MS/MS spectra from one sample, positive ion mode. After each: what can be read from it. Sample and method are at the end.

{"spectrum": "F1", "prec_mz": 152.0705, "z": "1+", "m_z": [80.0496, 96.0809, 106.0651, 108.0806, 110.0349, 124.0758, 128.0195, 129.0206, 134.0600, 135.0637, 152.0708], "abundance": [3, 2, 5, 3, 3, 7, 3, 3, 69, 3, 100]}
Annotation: Ion formula C8H10NO2+; adduct and structure open. RT 17 s.
Assigned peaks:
80.0496 C5H6N+
106.0651 C7H8N+
108.0806 C7H10N+
124.0758 C7H10NO+
134.0600 C8H8NO+
152.0708 C8H10NO2+ precursor

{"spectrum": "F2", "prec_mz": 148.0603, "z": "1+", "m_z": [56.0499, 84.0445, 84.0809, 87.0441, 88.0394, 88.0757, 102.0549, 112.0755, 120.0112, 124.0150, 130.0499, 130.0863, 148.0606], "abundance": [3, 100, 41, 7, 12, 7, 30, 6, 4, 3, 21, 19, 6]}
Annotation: C5H9NO4, [M+H]+: glutamic acid or an isomer (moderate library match). C(CC(=O)O)C(N)C(=O)O. (Carboxylic acids and derivatives). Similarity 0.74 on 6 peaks. RT 17 s.
Assigned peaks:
56.0499 C3H6N+
84.0445 C4H6NO+
102.0549 C4H8NO2+
130.0499 C5H8NO3+
148.0606 C5H10NO4+ precursor

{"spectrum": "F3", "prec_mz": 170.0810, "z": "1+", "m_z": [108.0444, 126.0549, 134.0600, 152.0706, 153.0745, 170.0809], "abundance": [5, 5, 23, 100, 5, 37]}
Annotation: Ion formula C8H12NO3+; adduct and structure open. Class: Pyridines and derivatives. RT 18 s.
Assigned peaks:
108.0444 C6H6NO+
126.0549 C6H8NO2+
134.0600 C8H8NO+
152.0706 C8H10NO2+
170.0809 C8H12NO3+ precursor

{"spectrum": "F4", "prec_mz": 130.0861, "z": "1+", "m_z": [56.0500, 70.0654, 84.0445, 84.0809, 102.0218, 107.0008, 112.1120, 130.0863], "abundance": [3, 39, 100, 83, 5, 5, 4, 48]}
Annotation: Ion formula C6H12NO2+; adduct and structure open. Class: Carboxylic acids and derivatives. RT 18 s.
Assigned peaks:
70.0654 C4H8N+
84.0445 C4H6NO+
84.0809 C5H10N+
130.0863 C6H12NO2+ precursor

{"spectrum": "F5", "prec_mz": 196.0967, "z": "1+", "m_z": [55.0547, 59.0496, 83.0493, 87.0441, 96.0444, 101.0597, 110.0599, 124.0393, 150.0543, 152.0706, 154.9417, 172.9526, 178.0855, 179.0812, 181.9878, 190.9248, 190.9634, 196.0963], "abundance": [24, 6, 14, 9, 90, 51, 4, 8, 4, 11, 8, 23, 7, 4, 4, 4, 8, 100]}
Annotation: Ion formula C10H14NO3+; adduct and structure open. RT 20 s.
Assigned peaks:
55.0547 C4H7+
59.0496 C3H7O+
83.0493 C5H7O+
87.0441 C4H7O2+
96.0444 C5H6NO+
101.0597 C5H9O2+
110.0599 C6H8NO+
124.0393 C6H6NO2+
150.0543 C8H8NO2+
152.0706 C8H10NO2+
178.0855 C10H12NO2+
196.0963 C10H14NO3+ precursor

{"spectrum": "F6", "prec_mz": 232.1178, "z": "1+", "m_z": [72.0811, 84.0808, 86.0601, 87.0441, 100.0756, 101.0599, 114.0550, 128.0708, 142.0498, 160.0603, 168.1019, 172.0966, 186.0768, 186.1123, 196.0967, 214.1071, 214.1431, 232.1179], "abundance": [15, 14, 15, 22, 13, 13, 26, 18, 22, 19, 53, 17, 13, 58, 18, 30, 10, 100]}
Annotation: Ion formula C10H18NO5+; adduct and structure open. Class: Carboxylic acids and derivatives. RT 21 s.
Assigned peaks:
72.0811 C4H10N+
84.0808 C5H10N+
86.0601 C4H8NO+
87.0441 C4H7O2+
100.0756 C5H10NO+
101.0599 C5H9O2+
114.0550 C5H8NO2+
128.0708 C6H10NO2+
142.0498 C6H8NO3+
160.0603 C6H10NO4+
168.1019 C9H14NO2+
172.0966 C8H14NO3+
186.0768 C8H12NO4+
186.1123 C9H16NO3+
196.0967 C10H14NO3+
214.1071 C10H16NO4+
232.1179 C10H18NO5+ precursor
Possible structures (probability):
CC(C)C(NCC(=O)C(O)C(O)CO)C(=O)O as [M+H-H2O]+, p=0.08
CC(C)C(C(=O)O)N1CC(O)CC1C(=O)O as [M+H]+, p=0.05
something else, p=0.87

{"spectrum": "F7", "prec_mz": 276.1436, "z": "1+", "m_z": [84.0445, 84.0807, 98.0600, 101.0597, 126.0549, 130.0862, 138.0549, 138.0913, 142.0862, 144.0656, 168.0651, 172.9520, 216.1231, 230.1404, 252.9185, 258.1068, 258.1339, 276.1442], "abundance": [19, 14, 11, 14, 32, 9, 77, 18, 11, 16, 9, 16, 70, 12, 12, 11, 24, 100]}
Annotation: Ion formula C12H22NO6+; adduct and structure open. RT 21 s.
Assigned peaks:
84.0445 C4H6NO+
84.0807 C5H10N+
98.0600 C5H8NO+
101.0597 C5H9O2+
126.0549 C6H8NO2+
130.0862 C6H12NO2+
138.0549 C7H8NO2+
138.0913 C8H12NO+
142.0862 C7H12NO2+
144.0656 C6H10NO3+
216.1231 C10H18NO4+
258.1339 C12H20NO5+
276.1442 C12H22NO6+ precursor

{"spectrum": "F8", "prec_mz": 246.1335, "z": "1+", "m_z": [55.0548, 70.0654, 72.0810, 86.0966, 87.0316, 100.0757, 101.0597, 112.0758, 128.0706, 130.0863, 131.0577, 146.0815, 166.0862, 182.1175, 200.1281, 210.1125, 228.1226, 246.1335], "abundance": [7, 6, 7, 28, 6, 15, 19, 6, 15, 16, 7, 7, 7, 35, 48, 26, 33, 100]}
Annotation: Ion formula C11H20NO5+; adduct and structure open. Class: Carboxylic acids and derivatives. RT 22 s.
Assigned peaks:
55.0548 C4H7+
70.0654 C4H8N+
72.0810 C4H10N+
86.0966 C5H12N+
100.0757 C5H10NO+
101.0597 C5H9O2+
112.0758 C6H10NO+
128.0706 C6H10NO2+
130.0863 C6H12NO2+
146.0815 C6H12NO3+
166.0862 C9H12NO2+
182.1175 C10H16NO2+
200.1281 C10H18NO3+
210.1125 C11H16NO3+
228.1226 C11H18NO4+
246.1335 C11H20NO5+ precursor

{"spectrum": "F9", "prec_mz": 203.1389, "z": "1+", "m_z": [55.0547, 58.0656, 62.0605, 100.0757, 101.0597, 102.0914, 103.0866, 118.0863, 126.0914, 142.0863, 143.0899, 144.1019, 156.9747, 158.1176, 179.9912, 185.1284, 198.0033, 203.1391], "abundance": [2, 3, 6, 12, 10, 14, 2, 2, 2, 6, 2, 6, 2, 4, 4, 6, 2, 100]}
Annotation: Ion formula C9H19N2O3+; adduct and structure open. RT 22 s.
Assigned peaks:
55.0547 C4H7+
58.0656 C3H8N+
62.0605 C2H8NO+
100.0757 C5H10NO+
101.0597 C5H9O2+
102.0914 C5H12NO+
103.0866 C4H11N2O+
118.0863 C5H12NO2+
126.0914 C7H12NO+
142.0863 C7H12NO2+
144.1019 C7H14NO2+
158.1176 C8H16NO2+
185.1284 C9H17N2O2+
203.1391 C9H19N2O3+ precursor

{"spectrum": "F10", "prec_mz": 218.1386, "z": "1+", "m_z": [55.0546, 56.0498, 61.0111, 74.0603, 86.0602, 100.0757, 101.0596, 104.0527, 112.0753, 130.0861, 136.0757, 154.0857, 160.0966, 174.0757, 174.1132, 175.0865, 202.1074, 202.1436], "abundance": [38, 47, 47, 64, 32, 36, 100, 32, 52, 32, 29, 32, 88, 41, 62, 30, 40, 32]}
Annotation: Ion formula C10H20NO4+; adduct and structure open. RT 22 s.
Assigned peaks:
55.0546 C4H7+
56.0498 C3H6N+
74.0603 C3H8NO+
86.0602 C4H8NO+
100.0757 C5H10NO+
101.0596 C5H9O2+
112.0753 C6H10NO+
130.0861 C6H12NO2+
136.0757 C8H10NO+
154.0857 C8H12NO2+
160.0966 C7H14NO3+
174.0757 C7H12NO4+
174.1132 C8H16NO3+
202.1074 C9H16NO4+

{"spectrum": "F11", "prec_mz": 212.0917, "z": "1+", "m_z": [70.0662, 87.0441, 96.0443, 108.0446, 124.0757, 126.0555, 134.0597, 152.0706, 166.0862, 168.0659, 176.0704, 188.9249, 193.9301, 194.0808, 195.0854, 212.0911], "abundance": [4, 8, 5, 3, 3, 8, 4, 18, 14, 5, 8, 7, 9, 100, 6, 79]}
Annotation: Ion formula C10H14NO4+; adduct and structure open. RT 23 s.
Assigned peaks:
87.0441 C4H7O2+
96.0443 C5H6NO+
126.0555 C6H8NO2+
152.0706 C8H10NO2+
166.0862 C9H12NO2+
168.0659 C8H10NO3+
176.0704 C10H10NO2+
194.0808 C10H12NO3+
212.0911 C10H14NO4+ precursor

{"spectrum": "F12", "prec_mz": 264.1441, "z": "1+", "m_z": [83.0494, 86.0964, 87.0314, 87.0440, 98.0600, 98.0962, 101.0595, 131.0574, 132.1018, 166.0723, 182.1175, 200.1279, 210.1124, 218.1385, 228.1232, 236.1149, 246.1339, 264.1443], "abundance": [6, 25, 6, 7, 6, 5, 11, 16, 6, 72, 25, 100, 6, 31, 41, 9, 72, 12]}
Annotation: Likely formula C11H21NO6 ([M+H]+, ion C11H22NO6+). Class: Carboxylic acids and derivatives. RT 24 s.
Assigned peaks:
83.0494 C5H7O+
86.0964 C5H12N+
87.0440 C4H7O2+
98.0600 C5H8NO+
98.0962 C6H12N+
101.0595 C5H9O2+
132.1018 C6H14NO2+
182.1175 C10H16NO2+
200.1279 C10H18NO3+
210.1124 C11H16NO3+
218.1385 C10H20NO4+
228.1232 C11H18NO4+
246.1339 C11H20NO5+
264.1443 C11H22NO6+ precursor
Possible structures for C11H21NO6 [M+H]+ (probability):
CC(C)CC(NCC(=O)C(O)C(O)CO)C(=O)O, p=0.19
CC(C)CC(NCC1(O)OCC(O)C1O)C(=O)O (in silico), p=0.06
something else, p=0.75

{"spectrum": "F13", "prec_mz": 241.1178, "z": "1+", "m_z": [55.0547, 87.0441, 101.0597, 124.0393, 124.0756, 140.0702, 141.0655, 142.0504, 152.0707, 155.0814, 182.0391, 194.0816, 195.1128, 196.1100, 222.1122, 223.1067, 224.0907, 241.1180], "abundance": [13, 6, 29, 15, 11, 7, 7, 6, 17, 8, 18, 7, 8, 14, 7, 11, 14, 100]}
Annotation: Ion formula C11H17N2O4+; adduct and structure open. RT 25 s.
Assigned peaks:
55.0547 C4H7+
87.0441 C4H7O2+
101.0597 C5H9O2+
124.0393 C6H6NO2+
124.0756 C7H10NO+
140.0702 C7H10NO2+
141.0655 C6H9N2O2+
142.0504 C6H8NO3+
152.0707 C8H10NO2+
155.0814 C7H11N2O2+
194.0816 C10H12NO3+
195.1128 C10H15N2O2+
241.1180 C11H17N2O4+ precursor

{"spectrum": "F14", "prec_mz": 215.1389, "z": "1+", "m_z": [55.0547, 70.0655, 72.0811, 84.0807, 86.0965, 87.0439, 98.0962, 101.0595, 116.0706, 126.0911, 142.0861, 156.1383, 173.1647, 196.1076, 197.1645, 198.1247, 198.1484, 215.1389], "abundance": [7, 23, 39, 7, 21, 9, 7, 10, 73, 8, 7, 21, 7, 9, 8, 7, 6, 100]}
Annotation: Likely formula C10H18N2O3 ([M+H]+, ion C10H19N2O3+). Class: Carboxylic acids and derivatives. RT 26 s.
Assigned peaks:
55.0547 C4H7+
70.0655 C4H8N+
72.0811 C4H10N+
84.0807 C5H10N+
86.0965 C5H12N+
87.0439 C4H7O2+
98.0962 C6H12N+
101.0595 C5H9O2+
116.0706 C5H10NO2+
126.0911 C7H12NO+
142.0861 C7H12NO2+
156.1383 C9H18NO+
215.1389 C10H19N2O3+ precursor
Possible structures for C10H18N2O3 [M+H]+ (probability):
Valylproline, CC(C)C(N)C(=O)N1CCCC1C(=O)O, p=0.22
something else, p=0.78

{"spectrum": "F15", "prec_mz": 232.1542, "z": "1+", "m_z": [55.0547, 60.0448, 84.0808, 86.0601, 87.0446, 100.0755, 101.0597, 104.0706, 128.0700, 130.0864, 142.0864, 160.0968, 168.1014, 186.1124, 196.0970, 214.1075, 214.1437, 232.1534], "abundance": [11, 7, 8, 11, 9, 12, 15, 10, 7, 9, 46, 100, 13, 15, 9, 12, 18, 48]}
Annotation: Ion formula C11H22NO4+; adduct and structure open. RT 27 s.
Assigned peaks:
55.0547 C4H7+
60.0448 C2H6NO+
84.0808 C5H10N+
86.0601 C4H8NO+
87.0446 C4H7O2+
100.0755 C5H10NO+
101.0597 C5H9O2+
104.0706 C4H10NO2+
128.0700 C6H10NO2+
130.0864 C6H12NO2+
142.0864 C7H12NO2+
160.0968 C7H14NO3+
168.1014 C9H14NO2+
186.1124 C9H16NO3+
214.1437 C11H20NO3+
232.1534 C11H22NO4+ precursor

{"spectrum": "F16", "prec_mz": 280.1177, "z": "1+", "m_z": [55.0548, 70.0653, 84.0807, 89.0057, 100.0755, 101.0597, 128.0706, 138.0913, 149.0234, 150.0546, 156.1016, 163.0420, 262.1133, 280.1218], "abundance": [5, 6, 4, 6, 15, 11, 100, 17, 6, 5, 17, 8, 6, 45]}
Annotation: Likely formula C14H17NO5 ([M+H]+, ion C14H18NO5+). RT 28 s.
Assigned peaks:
55.0548 C4H7+
70.0653 C4H8N+
84.0807 C5H10N+
100.0755 C5H10NO+
101.0597 C5H9O2+
128.0706 C6H10NO2+
138.0913 C8H12NO+
149.0234 C8H5O3+
150.0546 C8H8NO2+
156.1016 C8H14NO2+

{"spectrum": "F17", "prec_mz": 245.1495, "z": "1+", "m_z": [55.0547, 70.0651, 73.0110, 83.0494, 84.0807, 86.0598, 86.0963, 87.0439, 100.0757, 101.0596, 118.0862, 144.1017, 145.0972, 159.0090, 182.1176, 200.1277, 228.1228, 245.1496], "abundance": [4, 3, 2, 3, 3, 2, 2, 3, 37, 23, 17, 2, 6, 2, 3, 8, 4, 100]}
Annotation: Ion formula C11H21N2O4+; adduct and structure open. Class: Carboxylic acids and derivatives. RT 28 s.
Assigned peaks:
55.0547 C4H7+
70.0651 C4H8N+
83.0494 C5H7O+
84.0807 C5H10N+
86.0598 C4H8NO+
86.0963 C5H12N+
87.0439 C4H7O2+
100.0757 C5H10NO+
101.0596 C5H9O2+
118.0862 C5H12NO2+
144.1017 C7H14NO2+
145.0972 C6H13N2O2+
182.1176 C10H16NO2+
200.1277 C10H18NO3+
228.1228 C11H18NO4+
245.1496 C11H21N2O4+ precursor

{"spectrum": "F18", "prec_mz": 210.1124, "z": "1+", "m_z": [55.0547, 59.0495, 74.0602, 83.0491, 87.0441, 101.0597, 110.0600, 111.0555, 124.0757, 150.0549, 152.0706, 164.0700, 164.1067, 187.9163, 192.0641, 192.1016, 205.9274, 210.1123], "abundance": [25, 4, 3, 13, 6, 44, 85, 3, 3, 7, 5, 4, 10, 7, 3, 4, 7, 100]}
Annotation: Ion formula C11H16NO3+; adduct and structure open. RT 29 s.
Assigned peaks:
55.0547 C4H7+
59.0495 C3H7O+
83.0491 C5H7O+
87.0441 C4H7O2+
101.0597 C5H9O2+
110.0600 C6H8NO+
150.0549 C8H8NO2+
152.0706 C8H10NO2+
164.0700 C9H10NO2+
164.1067 C10H14NO+
192.1016 C11H14NO2+
210.1123 C11H16NO3+ precursor
Possible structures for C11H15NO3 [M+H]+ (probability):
5-(4-methyl-2-oxo-1-pyridinyl)pentanoic acid, Cc1ccn(CCCCC(=O)O)c(=O)c1, p=0.06
5-(3-methyl-2-oxo-1-pyridinyl)pentanoic acid, Cc1cccn(CCCCC(=O)O)c1=O, p=0.04
something else, p=0.90

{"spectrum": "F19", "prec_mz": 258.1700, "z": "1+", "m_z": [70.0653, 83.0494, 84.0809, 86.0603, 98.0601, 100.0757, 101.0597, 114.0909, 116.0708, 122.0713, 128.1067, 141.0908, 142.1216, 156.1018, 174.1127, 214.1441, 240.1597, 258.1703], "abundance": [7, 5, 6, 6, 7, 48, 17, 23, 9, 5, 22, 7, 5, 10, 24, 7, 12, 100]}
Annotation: Ion formula C13H24NO4+; adduct and structure open. RT 29 s.
Assigned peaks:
70.0653 C4H8N+
83.0494 C5H7O+
84.0809 C5H10N+
86.0603 C4H8NO+
98.0601 C5H8NO+
100.0757 C5H10NO+
101.0597 C5H9O2+
114.0909 C6H12NO+
116.0708 C5H10NO2+
128.1067 C7H14NO+
141.0908 C8H13O2+
156.1018 C8H14NO2+
174.1127 C8H16NO3+
214.1441 C11H20NO3+
240.1597 C13H22NO3+
258.1703 C13H24NO4+ precursor

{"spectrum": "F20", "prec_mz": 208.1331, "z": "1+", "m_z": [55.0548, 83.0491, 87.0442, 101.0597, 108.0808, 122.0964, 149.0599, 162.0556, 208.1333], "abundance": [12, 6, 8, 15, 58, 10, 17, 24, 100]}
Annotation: Ion formula C12H18NO2+; adduct and structure open. RT 36 s.
Assigned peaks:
55.0548 C4H7+
83.0491 C5H7O+
87.0442 C4H7O2+
101.0597 C5H9O2+
108.0808 C7H10N+
122.0964 C8H12N+
149.0599 C9H9O2+
208.1333 C12H18NO2+ precursor

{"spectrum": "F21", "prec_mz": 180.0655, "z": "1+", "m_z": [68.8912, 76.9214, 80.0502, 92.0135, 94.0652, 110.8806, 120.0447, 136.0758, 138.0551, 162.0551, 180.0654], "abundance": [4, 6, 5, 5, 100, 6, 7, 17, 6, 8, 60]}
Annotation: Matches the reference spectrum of 4-Acetamidobenzoic acid. Formula C9H9NO3, ion [M+H]+, structure CC(=O)Nc1ccc(C(=O)O)cc1. (Benzenoids > Benzene and substituted derivatives). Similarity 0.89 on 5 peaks. RT 118 s.
Assigned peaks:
94.0652 C6H8N+
120.0447 C7H6NO+
136.0758 C8H10NO+
138.0551 C7H8NO2+
162.0551 C9H8NO2+
180.0654 C9H10NO3+ precursor

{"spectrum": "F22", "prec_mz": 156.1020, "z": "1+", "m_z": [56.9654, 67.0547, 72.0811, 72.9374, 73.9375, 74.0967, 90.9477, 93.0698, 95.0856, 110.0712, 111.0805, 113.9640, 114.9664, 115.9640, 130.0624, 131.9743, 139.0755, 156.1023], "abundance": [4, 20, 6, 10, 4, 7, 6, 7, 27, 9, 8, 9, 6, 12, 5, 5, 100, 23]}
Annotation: Ion formula C8H14NO2+; adduct and structure open. RT 124 s.
Assigned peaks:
67.0547 C5H7+
72.0811 C4H10N+
74.0967 C4H12N+
93.0698 C7H9+
95.0856 C7H11+
111.0805 C7H11O+
139.0755 C8H11O2+
156.1023 C8H14NO2+ precursor

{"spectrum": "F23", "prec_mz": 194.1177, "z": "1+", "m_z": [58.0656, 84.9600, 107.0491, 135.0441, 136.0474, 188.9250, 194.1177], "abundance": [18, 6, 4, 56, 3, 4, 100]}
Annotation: Ion formula C11H16NO2+; adduct and structure open. RT 124 s.
Assigned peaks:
58.0656 C3H8N+
107.0491 C7H7O+
135.0441 C8H7O2+
194.1177 C11H16NO2+ precursor
Possible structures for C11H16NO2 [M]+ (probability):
(4-carboxyphenyl)methyl-trimethylazanium, C[N+](C)(C)Cc1ccc(C(=O)O)cc1, p=0.32
(3-carboxyphenyl)methyl-trimethylazanium, C[N+](C)(C)Cc1cccc(C(=O)O)c1, p=0.05
something else, p=0.63

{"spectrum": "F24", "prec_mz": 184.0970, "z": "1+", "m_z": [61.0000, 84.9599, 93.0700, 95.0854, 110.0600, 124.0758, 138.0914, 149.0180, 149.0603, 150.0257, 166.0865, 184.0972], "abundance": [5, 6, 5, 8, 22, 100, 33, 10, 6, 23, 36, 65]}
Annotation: Likely formula C9H13NO3 ([M+H]+, ion C9H14NO3+). RT 142 s.
Assigned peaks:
93.0700 C7H9+
95.0854 C7H11+
110.0600 C6H8NO+
124.0758 C7H10NO+
138.0914 C8H12NO+
149.0603 C9H9O2+
166.0865 C9H12NO2+
184.0972 C9H14NO3+ precursor
Possible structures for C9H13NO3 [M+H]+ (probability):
CC1(C)OC(=O)C2C(=O)NCCC21, p=0.07
O=C(O)CC12CCCN1C(=O)CC2 (in silico), p=0.04
something else, p=0.89

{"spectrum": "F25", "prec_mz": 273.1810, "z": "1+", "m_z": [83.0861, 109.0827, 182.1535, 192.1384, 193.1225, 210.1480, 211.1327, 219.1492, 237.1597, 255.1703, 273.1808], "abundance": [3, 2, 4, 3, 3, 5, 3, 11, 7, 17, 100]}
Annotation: Ion formula C13H25N2O4+; adduct and structure open. RT 142 s.
Assigned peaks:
83.0861 C6H11+
182.1535 C11H20NO+
192.1384 C12H18NO+
193.1225 C12H17O2+
210.1480 C12H20NO2+
211.1327 C12H19O3+
219.1492 C13H19N2O+
237.1597 C13H21N2O2+
255.1703 C13H23N2O3+
273.1808 C13H25N2O4+ precursor

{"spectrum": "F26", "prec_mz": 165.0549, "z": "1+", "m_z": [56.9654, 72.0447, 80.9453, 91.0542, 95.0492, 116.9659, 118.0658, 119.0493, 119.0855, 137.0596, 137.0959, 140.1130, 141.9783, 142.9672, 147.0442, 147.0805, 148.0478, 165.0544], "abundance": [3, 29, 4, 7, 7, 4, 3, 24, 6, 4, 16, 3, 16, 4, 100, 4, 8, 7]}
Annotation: Ion formula C9H9O3+; adduct and structure open. Class: Cinnamic acids and derivatives. RT 152 s.
Assigned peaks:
91.0542 C7H7+
95.0492 C6H7O+
119.0493 C8H7O+
137.0596 C8H9O2+
147.0442 C9H7O2+
165.0544 C9H9O3+ precursor

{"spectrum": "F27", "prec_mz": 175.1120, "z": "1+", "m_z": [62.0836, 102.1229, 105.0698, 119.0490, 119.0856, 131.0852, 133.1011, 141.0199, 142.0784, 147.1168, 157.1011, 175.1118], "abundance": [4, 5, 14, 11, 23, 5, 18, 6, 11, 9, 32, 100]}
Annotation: Ion formula C12H15O+; adduct and structure open. RT 154 s.
Assigned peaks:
105.0698 C8H9+
119.0490 C8H7O+
119.0856 C9H11+
131.0852 C10H11+
133.1011 C10H13+
142.0784 C11H10+•
147.1168 C11H15+
157.1011 C12H13+
175.1118 C12H15O+ precursor

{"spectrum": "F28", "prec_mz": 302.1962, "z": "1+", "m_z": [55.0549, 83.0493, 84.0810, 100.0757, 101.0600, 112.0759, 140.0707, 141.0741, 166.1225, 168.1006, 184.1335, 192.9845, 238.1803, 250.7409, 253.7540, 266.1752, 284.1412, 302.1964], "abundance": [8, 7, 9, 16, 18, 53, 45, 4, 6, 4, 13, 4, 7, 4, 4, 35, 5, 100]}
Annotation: Likely formula C15H27NO5 ([M+H]+, ion C15H28NO5+). RT 154 s.
Assigned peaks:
55.0549 C4H7+
83.0493 C5H7O+
84.0810 C5H10N+
100.0757 C5H10NO+
101.0600 C5H9O2+
112.0759 C6H10NO+
140.0707 C7H10NO2+
166.1225 C10H16NO+
184.1335 C10H18NO2+
238.1803 C14H24NO2+
266.1752 C15H24NO3+
302.1964 C15H28NO5+ precursor

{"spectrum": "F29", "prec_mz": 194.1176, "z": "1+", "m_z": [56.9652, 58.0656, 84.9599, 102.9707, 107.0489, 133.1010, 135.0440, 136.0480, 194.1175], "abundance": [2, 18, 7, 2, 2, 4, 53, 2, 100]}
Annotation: Ion formula C11H16NO2+; adduct and structure open. RT 155 s.
Assigned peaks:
58.0656 C3H8N+
133.1010 C10H13+
135.0440 C8H7O2+
194.1175 C11H16NO2+ precursor
Possible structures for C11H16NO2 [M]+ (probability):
(4-carboxyphenyl)methyl-trimethylazanium, C[N+](C)(C)Cc1ccc(C(=O)O)cc1, p=0.32
(3-carboxyphenyl)methyl-trimethylazanium, C[N+](C)(C)Cc1cccc(C(=O)O)c1, p=0.05
something else, p=0.63

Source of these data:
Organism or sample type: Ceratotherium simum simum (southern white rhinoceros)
Instrument: Q Exactive
Preparation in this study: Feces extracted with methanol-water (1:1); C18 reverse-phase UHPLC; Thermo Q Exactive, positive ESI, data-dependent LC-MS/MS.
Health: healthy
Extract: methanol-water (1:1)
Sex: female
Material: feces
Method: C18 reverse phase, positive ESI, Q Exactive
Setting: zoo
Latitude and longitude as deposited: 32.88 N, 117.23 W
Title: SD Zoo - Rhino fecal samples 2019
Keywords: Rhino, fecal
